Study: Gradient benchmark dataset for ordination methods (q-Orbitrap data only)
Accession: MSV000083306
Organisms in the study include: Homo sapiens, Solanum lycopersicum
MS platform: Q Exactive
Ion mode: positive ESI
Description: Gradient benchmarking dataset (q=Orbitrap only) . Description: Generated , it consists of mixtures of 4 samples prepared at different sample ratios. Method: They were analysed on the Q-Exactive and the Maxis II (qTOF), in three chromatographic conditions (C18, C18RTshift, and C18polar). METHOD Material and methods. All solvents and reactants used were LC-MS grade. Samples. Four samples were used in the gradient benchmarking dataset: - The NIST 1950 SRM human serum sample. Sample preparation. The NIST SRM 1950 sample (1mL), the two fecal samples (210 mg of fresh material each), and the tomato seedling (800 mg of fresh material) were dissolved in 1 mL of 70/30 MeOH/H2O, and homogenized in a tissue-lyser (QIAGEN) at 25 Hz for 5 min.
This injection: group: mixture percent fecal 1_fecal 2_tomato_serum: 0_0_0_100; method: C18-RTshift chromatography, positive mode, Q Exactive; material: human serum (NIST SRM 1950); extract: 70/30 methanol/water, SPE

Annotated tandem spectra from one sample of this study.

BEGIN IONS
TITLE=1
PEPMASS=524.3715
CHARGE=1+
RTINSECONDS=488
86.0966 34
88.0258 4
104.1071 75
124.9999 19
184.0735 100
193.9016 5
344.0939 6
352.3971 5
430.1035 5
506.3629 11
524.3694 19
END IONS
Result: LPC 18:0, C26H54NO7P, [M+H]+; lysophosphatidylcholine by its class-specific fragments. Branching and the place of the chain on the backbone are not determined.
Peaks:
- m/z 86.0966 C5H12N+
- m/z 104.1071 C5H14NO+
- m/z 124.9999 C2H6O4P+
- m/z 184.0735 C5H15NO4P+
- m/z 506.3629 C26H53NO6P+ (H2O lost)
- m/z 524.3694 C26H55NO7P+ precursor

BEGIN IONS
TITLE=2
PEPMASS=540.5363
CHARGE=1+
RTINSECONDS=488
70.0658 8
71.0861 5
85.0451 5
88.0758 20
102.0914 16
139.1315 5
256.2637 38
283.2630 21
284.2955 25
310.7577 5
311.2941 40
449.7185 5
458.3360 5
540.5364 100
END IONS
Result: Composition C34H70NO3+; not identified further. Confidence 0.99.
Peaks:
- m/z 70.0658 C4H8N+
- m/z 71.0861 C5H11+
- m/z 88.0758 C4H10NO+
- m/z 102.0914 C5H12NO+
- m/z 256.2637 C16H34NO+
- m/z 283.2630 C18H35O2+
- m/z 284.2955 C18H38NO+
- m/z 311.2941 C20H39O2+
- m/z 540.5364 C34H70NO3+ precursor

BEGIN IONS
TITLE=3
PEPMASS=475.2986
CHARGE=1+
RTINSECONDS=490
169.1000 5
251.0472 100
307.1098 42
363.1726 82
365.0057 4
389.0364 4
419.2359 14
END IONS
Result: C28H44O4P+; most likely C28H43O4P as [M+H]+. No structure assigned. Class: Organic phosphoric acids and derivatives. Confidence 0.98.
Peaks:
- m/z 169.1000 C6H18O3P+
- m/z 251.0472 C12H12O4P+
- m/z 307.1098 C16H20O4P+ (C12H24 lost)
- m/z 363.1726 C20H28O4P+ (C8H16 lost)
- m/z 419.2359 C24H36O4P+ (C4H8 lost)
Chance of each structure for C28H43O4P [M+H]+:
- bis(2,4-ditert-butylphenyl) hydrogen phosphate, CC(C)(C)c1ccc(OP(=O)(O)Oc2ccc(C(C)(C)C)cc2C(C)(C)C)c(C(C)(C)C)c1, p=35%
- not listed, p=65%

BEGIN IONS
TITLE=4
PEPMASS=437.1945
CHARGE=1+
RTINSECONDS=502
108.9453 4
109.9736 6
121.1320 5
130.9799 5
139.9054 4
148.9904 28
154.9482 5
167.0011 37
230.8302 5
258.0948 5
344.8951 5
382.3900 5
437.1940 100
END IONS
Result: No annotation.

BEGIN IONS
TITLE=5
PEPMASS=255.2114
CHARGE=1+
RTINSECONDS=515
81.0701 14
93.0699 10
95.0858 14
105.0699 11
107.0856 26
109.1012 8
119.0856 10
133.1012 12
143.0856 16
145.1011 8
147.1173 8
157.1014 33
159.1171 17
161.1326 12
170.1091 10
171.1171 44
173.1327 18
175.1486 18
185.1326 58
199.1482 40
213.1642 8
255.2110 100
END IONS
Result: Composition C19H27+; not identified further. Confidence 0.99.
Peaks:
- m/z 81.0701 C6H9+ (C13H18 lost)
- m/z 93.0699 C7H9+ (C12H18 lost)
- m/z 95.0858 C7H11+ (C12H16 lost)
- m/z 105.0699 C8H9+ (C11H18 lost)
- m/z 107.0856 C8H11+ (C11H16 lost)
- m/z 109.1012 C8H13+ (C11H14 lost)
- m/z 119.0856 C9H11+ (C10H16 lost)
- m/z 133.1012 C10H13+ (C9H14 lost)
- m/z 143.0856 C11H11+ (C8H16 lost)
- m/z 145.1011 C11H13+ (C8H14 lost)
- m/z 147.1173 C11H15+ (C8H12 lost)
- m/z 157.1014 C12H13+ (C7H14 lost)
- m/z 159.1171 C12H15+ (C7H12 lost)
- m/z 161.1326 C12H17+ (C7H10 lost)
- m/z 170.1091 C13H14+•
- m/z 171.1171 C13H15+ (C6H12 lost)
- m/z 173.1327 C13H17+ (C6H10 lost)
- m/z 175.1486 C13H19+ (C6H8 lost)
- m/z 185.1326 C14H17+ (C5H10 lost)
- m/z 199.1482 C15H19+ (C4H8 lost)
- m/z 213.1642 C16H21+ (C3H6 lost)
- m/z 255.2110 C19H27+ precursor
